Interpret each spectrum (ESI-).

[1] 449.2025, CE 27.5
89.024 = 100 C3H5O3-; 59.014 = 82 C2H3O2-; 71.014 = 66 C3H3O2-; 293.088 = 50 C11H17O9-; 125.024 = 42 C6H5O3-; 155.108 = 29 C9H15O2-; 149.046 = 25 C5H9O5-; 233.067 = 24 C9H13O7-; 101.024 = 20 C4H5O3-; 99.009 = 15 C4H3O3-; 73.029 = 14 C3H5O2-; 131.035 = 11 C5H7O4-; 97.029 = 11 C5H5O2-; 191.056 = 10 C7H11O6-; 113.025 = 7 C5H5O3-; 115.040 = 7 C5H7O3-; 85.030 = 6 C4H5O2-; 69.035 = 6 C4H5O-
-> Ion formula C20H33O11-; adduct and structure open.

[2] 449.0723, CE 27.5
193.014 = 100 C9H5O5-; 449.072 = 83 precursor; 235.025 = 14 C11H7O6-; 207.030 = 13 C10H7O5-; 109.029 = 13 C6H5O2-; 165.019 = 12 C8H5O4-; 59.014 = 11 C2H3O2-; 313.057 = 11 C13H13O9-; 61.988 = 9; 153.019 = 8 C7H5O4-; 137.024 = 7 C7H5O3-; 149.024 = 7 C8H5O3-; 125.024 = 7 C6H5O3-; 121.030 = 4 C7H5O2-; 169.014 = 4 C7H5O5-
-> Ion C20H17O12-, likely [M-H]- of C20H18O12; structure open.
Candidates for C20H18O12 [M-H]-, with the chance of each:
  O=C(OCC1OC2c3c(cc(O)c(O)c3O)C(=O)OC2C(O)C1O)c1ccc(O)c(O)c1 (in silico) 13%
  O=C(OC1C(O)C(CO)OC2c3c(cc(O)c(O)c3O)C(=O)OC21)c1ccc(O)c(O)c1 (in silico) 5%
  O=C(OC1C(CO)OC2c3c(cc(O)c(O)c3O)C(=O)OC2C1O)c1ccc(O)c(O)c1 (in silico) 3%
  not listed 79%

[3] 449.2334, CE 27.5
449.233 = 100 precursor; 163.040 = 9 C9H7O3-; 407.223 = 8 C26H31O4- loss of C2H2O; 122.037 = 8 C7H6O2-•; 135.045 = 7 C8H7O2-; 123.045 = 5 C7H7O2-; 109.029 = 5 C6H5O2-; 108.022 = 4 C6H4O2-•; 159.045 = 4 C10H7O2-; 281.176 = 3 C16H25O4-; 149.061 = 3 C9H9O2-; 81.034 = 3 C5H5O-; 161.061 = 3 C10H9O2-; 219.176 = 3 C15H23O-; 177.056 = 2 C10H9O3-; 287.165 = 2 C18H23O3-; 279.160 = 2 C16H23O4-; 107.050 = 2 C7H7O-
-> Ion C28H33O5-, likely [M-H]- of C28H34O5; structure open.

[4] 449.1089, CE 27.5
269.045 = 100 C15H9O5-; 449.109 = 68 precursor; 151.004 = 55; 152.012 = 42 C7H4O4-•; 59.014 = 29 C2H3O2-; 178.998 = 23; 107.014 = 17; 61.988 = 16; 125.024 = 16 C6H5O3-; 63.024 = 10 C5H3-; 83.014 = 9 C4H3O2-; 65.003 = 9 C4HO-; 180.007 = 8; 71.014 = 8 C3H3O2-; 169.014 = 7 C7H5O5-; 124.017 = 7; 101.024 = 6 C4H5O3-; 135.045 = 6 C8H7O2-
-> Ion formula C21H21O11-; adduct and structure open.

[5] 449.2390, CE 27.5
59.014 = 100 C2H3O2-; 108.022 = 48 C6H4O2-•; 389.218 = 36 C19H33O8- loss of C2H4O2; 152.012 = 27 C7H4O4-•; 153.019 = 26 C7H5O4-; 89.024 = 20 C3H5O3-; 109.030 = 19 C6H5O2-; 71.014 = 18 C3H3O2-; 302.034 = 16; 101.024 = 11 C4H5O3-; 161.045 = 10 C6H9O5-; 303.040 = 10; 113.024 = 10 C5H5O3-; 301.033 = 10; 61.988 = 9; 119.035 = 9 C4H7O4-; 137.024 = 8 C7H5O3-; 179.056 = 8 C6H11O6-
-> Ion C21H37O10-, likely [M+CH3COO]- of C19H34O8; structure open.

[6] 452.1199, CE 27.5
61.988 = 100; 125.024 = 6 C6H5O3-
-> The ion is best explained as C20H22NO11-.

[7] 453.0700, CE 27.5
96.960 = 100 HO4S-; 59.014 = 10 C2H3O2-; 114.934 = 7
-> Ion C16H21O13S-, likely [M-H]- of C16H22O13S; structure open.
Candidates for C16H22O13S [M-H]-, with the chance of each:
  O=C(O)C1=COC(OC2OC(CO)C(O)C(O)C2O)C2C(COS(=O)(=O)O)=CCC12 (in silico) 12%
  C=CC1C(OC2OC(CO)C(O)C(O)C2O)OC=C2C(=O)OCCC21OS(=O)(=O)O (in silico) 3%
  not listed 85%

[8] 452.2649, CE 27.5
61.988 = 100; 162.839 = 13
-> Ion formula C24H38NO7-; adduct and structure open.

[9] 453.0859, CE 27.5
96.960 = 100 HO4S-; 453.086 = 35 precursor; 79.957 = 7
-> Ion C20H21O10S-, likely [M-H]- of C20H22O10S; structure open.

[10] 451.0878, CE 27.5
451.086 = 100 precursor; 153.019 = 58 C7H5O4-; 109.030 = 50 C6H5O2-; 152.011 = 46 C7H4O4-•; 108.022 = 34 C6H4O2-•; 59.014 = 20 C2H3O2-; 407.098 = 14 C19H19O10- loss of CO2; 297.061 = 12 C13H13O8-; 315.072 = 11 C13H15O9-; 61.988 = 6; 71.014 = 6 C3H3O2-; 101.024 = 4 C4H5O3-; 349.188 = 3; 125.024 = 3 C6H5O3-; 85.029 = 3 C4H5O2-; 169.014 = 3 C7H5O5-; 113.024 = 2 C5H5O3-; 123.009 = 2
-> Ion formula C20H19O12-; adduct and structure open.

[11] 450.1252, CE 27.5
61.988 = 100; 225.077 = 9 C11H13O5-; 387.130 = 8
-> Precursor ion composition C17H24NO13-; no structure assigned.

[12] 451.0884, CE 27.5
451.088 = 100 precursor; 151.004 = 82; 125.024 = 55 C6H5O3-; 169.014 = 46 C7H5O5-; 331.067 = 39 C13H15O10-; 137.024 = 28 C7H5O3-; 93.035 = 17 C6H5O-; 193.014 = 16 C9H5O5-; 107.014 = 16; 175.004 = 12; 61.988 = 12; 83.014 = 9 C4H3O2-; 57.034 = 9 C3H5O-; 65.003 = 7 C4HO-; 161.025 = 7 C9H5O3-; 305.066 = 6 C15H13O7-; 313.057 = 6 C13H13O9-; 80.917 = 5
-> Ion formula C20H19O12-; adduct and structure open.

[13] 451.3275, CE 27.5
451.329 = 100 precursor; 83.050 = 26 C5H7O-; 225.161 = 14 C12H21N2O2-; 81.035 = 8 C5H5O-; 433.318 = 7 C24H41N4O3- loss of H2O; 333.229 = 5 C18H29N4O2-; 224.177 = 5 C12H22N3O-; 207.150 = 3 C12H19N2O-; 125.072 = 3 C6H9N2O-; 324.265 = 2 C18H34N3O2-; 143.083 = 2 C6H11N2O2-; 242.187 = 2 C12H24N3O2-; 253.108 = 2; 351.240 = 1 C18H31N4O3-; 367.271 = 1 C19H35N4O3- loss of C5H8O; 415.160 = 1
-> Ion formula C24H43N4O4-; adduct and structure open.

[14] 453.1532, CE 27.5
59.014 = 100 C2H3O2-; 125.024 = 18 C6H5O3-; 71.014 = 11 C3H3O2-; 331.176 = 10 C16H27O7-; 101.024 = 7 C4H5O3-; 161.046 = 5 C6H9O5-; 113.025 = 5 C5H5O3-; 85.029 = 4 C4H5O2-; 73.030 = 4 C3H5O2-
-> Level 4: C18H30O11P-.

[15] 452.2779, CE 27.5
255.233 = 100 C16H31O2-; 452.278 = 30 precursor; 78.959 = 18 O3P-; 196.038 = 9 C5H11NO5P-; 140.012 = 5 C2H7NO4P-; 256.236 = 5
-> LPE 16:0, C21H44NO7P, [M-H]-; lysophosphatidylethanolamine by its class-specific fragments.

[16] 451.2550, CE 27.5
59.014 = 100 C2H3O2-; 125.024 = 50 C6H5O3-; 391.234 = 40 C19H35O8- loss of C2H4O2; 161.024 = 18 C9H5O3-; 71.014 = 14 C3H3O2-; 101.024 = 11 C4H5O3-; 137.024 = 11 C7H5O3-; 61.988 = 9; 163.040 = 8 C9H7O3-; 85.029 = 8 C4H5O2-; 113.024 = 8 C5H5O3-; 57.034 = 7 C3H5O-; 161.045 = 7 C6H9O5-; 119.050 = 7 C8H7O-; 305.067 = 6; 89.024 = 6 C3H5O3-; 73.030 = 6 C3H5O2-; 287.056 = 5
-> Ion formula C21H39O10-; adduct and structure open.

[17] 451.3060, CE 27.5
421.259 = 100 C24H37O6- loss of C2H6; 436.283 = 48 C25H40O6-•; 123.009 = 35; 451.306 = 24 precursor; 165.019 = 12 C8H5O4-; 137.024 = 9 C7H5O3-; 422.261 = 7; 419.281 = 6 C25H39O5- loss of CH4O; 95.014 = 5 C5H3O2-
-> Ion C26H43O6-, likely [M-H]- of C26H44O6; structure open.

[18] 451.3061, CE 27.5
321.207 = 100 C19H29O4-; 451.306 = 58 precursor; 419.280 = 34 C25H39O5- loss of CH4O; 333.244 = 10 C21H33O3-; 59.014 = 7 C2H3O2-; 322.211 = 6
-> Best ion formula, uncertain: C26H43O6-.

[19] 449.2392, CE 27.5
59.014 = 100 C2H3O2-; 108.022 = 76 C6H4O2-•; 152.012 = 42 C7H4O4-•; 389.218 = 36 C19H33O8- loss of C2H4O2; 153.019 = 33 C7H5O4-; 109.030 = 27 C6H5O2-; 89.024 = 20 C3H5O3-; 71.014 = 18 C3H3O2-; 302.034 = 16; 101.024 = 13 C4H5O3-; 61.988 = 11; 137.024 = 11 C7H5O3-; 303.041 = 10; 301.032 = 10; 113.024 = 9 C5H5O3-; 119.035 = 8 C4H7O4-; 161.045 = 8 C6H9O5-; 179.056 = 8 C6H11O6-
-> Ion formula C21H37O10-; adduct and structure open.

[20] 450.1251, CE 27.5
61.988 = 100; 387.129 = 8; 225.077 = 8 C11H13O5-
-> The ion is best explained as C17H24NO13-.

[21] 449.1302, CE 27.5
209.045 = 100 C10H9O5-; 239.056 = 30 C11H11O6-; 329.088 = 28 C14H17O9-; 125.024 = 28 C6H5O3-; 123.045 = 24 C7H7O2-; 167.035 = 23 C8H7O4-; 449.129 = 12 precursor; 83.014 = 11 C4H3O2-; 81.035 = 8 C5H5O-; 97.030 = 6 C5H5O2-; 269.067 = 5 C12H13O7-; 359.100 = 4; 99.045 = 4 C5H7O2-; 179.035 = 4 C9H7O4-
-> Ion formula C18H25O13-; adduct and structure open.

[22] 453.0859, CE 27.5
96.960 = 100 HO4S-; 453.086 = 24 precursor; 125.024 = 5 C6H5O3-
-> Ion C20H21O10S-, likely [M-H]- of C20H22O10S; structure open.

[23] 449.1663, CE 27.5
449.166 = 100 precursor; 155.108 = 70 C9H15O2-; 59.014 = 17 C2H3O2-; 199.098 = 13 C10H15O4-; 249.062 = 12 C9H13O8-; 113.024 = 11 C5H5O3-; 71.014 = 11 C3H3O2-; 75.009 = 10 C2H3O3-; 85.029 = 10 C4H5O2-; 273.134 = 8 C13H21O6-; 99.009 = 7 C4H3O3-; 137.097 = 6 C9H13O-; 87.009 = 5 C3H3O3-; 118.981 = 4; 73.030 = 4 C3H5O2-; 72.993 = 4 C2HO3-; 89.025 = 4 C3H5O3-; 95.014 = 3 C5H3O2-
-> Ion C19H29O12-, likely [M-H]- of C19H30O12; structure open.

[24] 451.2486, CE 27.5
451.249 = 100 precursor; 124.017 = 34 C6H4O3-•; 108.022 = 14 C6H4O2-•; 122.038 = 8 C7H6O2-•; 433.238 = 8 C28H33O4- loss of H2O; 123.045 = 7 C7H7O2-; 61.988 = 5; 164.048 = 4 C9H8O3-•; 135.045 = 4 C8H7O2-; 150.033 = 4 C8H6O3-•; 381.242 = 4; 121.030 = 3 C7H5O2-; 423.255 = 3 C27H35O4- loss of CO; 123.009 = 3; 81.035 = 3 C5H5O-; 125.024 = 3 C6H5O3-; 116.928 = 2; 134.037 = 2
-> Ion formula C28H35O5-; adduct and structure open.

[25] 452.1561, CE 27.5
121.030 = 100 C7H5O2-; 59.014 = 14 C2H3O2-; 61.988 = 5; 101.024 = 4 C4H5O3-; 394.097 = 4; 191.827 = 4
-> Ion C21H26NO10-; neutral C21H27NO10, RDBE 9; structure open.

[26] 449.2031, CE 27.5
169.123 = 100 C10H17O2-; 449.202 = 97 precursor; 59.014 = 39 C2H3O2-; 213.113 = 20 C11H17O4-; 151.113 = 16 C10H15O-; 137.025 = 15 C7H5O3-; 71.014 = 12 C3H3O2-; 101.024 = 11 C4H5O3-; 89.024 = 8 C3H5O3-; 93.035 = 8 C6H5O-; 123.045 = 6 C7H7O2-; 253.093 = 6 C9H17O8-; 167.035 = 5 C8H7O4-; 243.103 = 5 C15H15O3-; 113.025 = 5 C5H5O3-; 302.035 = 5; 119.035 = 4 C4H7O4-
-> Ion formula C20H33O11-; adduct and structure open.

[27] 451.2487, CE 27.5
451.249 = 100 precursor; 163.040 = 11 C9H7O3-; 151.040 = 10 C8H7O3-; 109.030 = 9 C6H5O2-; 409.238 = 7 C26H33O4- loss of C2H2O; 122.037 = 5 C7H6O2-•; 121.030 = 5 C7H5O2-; 135.045 = 4 C8H7O2-; 164.048 = 4 C9H8O3-•; 365.248 = 3 C25H33O2- loss of C3H2O3; 287.201 = 3 C19H27O2-; 107.050 = 2 C7H7O-; 108.022 = 2 C6H4O2-•; 65.039 = 2 C5H5-; 407.260 = 2 C27H35O3- loss of CO2; 123.045 = 2 C7H7O2-; 161.025 = 2 C9H5O3-; 162.032 = 2 C9H6O3-•
-> Ion C28H35O5-, likely [M-H]- of C28H36O5; structure open.

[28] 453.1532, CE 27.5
59.014 = 100 C2H3O2-; 125.024 = 18 C6H5O3-; 71.014 = 11 C3H3O2-; 331.176 = 10 C16H27O7-; 101.024 = 7 C4H5O3-; 161.046 = 5 C6H9O5-; 113.025 = 5 C5H5O3-; 85.029 = 4 C4H5O2-; 73.030 = 4 C3H5O2-
-> Level 4: C18H30O11P-.

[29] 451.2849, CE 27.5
451.285 = 100 precursor; 407.296 = 7 C28H39O2- loss of CO2; 137.061 = 6 C8H9O2-; 149.061 = 6 C9H9O2-; 81.035 = 4 C5H5O-; 136.053 = 4 C8H8O2-•; 135.045 = 4 C8H7O2-; 122.037 = 4 C7H6O2-•; 123.045 = 3 C7H7O2-; 409.275 = 3 C27H37O3- loss of C2H2O; 301.218 = 2 C20H29O2-; 175.077 = 2 C11H11O2-; 381.280 = 2 C26H37O2- loss of C3H2O2; 55.019 = 2 C3H3O-; 95.050 = 1 C6H7O-; 315.233 = 1 C21H31O2-; 391.265 = 1 C27H35O2- loss of C2H4O2; 395.258 = 1
-> Ion formula C29H39O4-; adduct and structure open.

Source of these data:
Organism listed for the study: Ardisia japonica
MS platform: Q Exactive
Dataset: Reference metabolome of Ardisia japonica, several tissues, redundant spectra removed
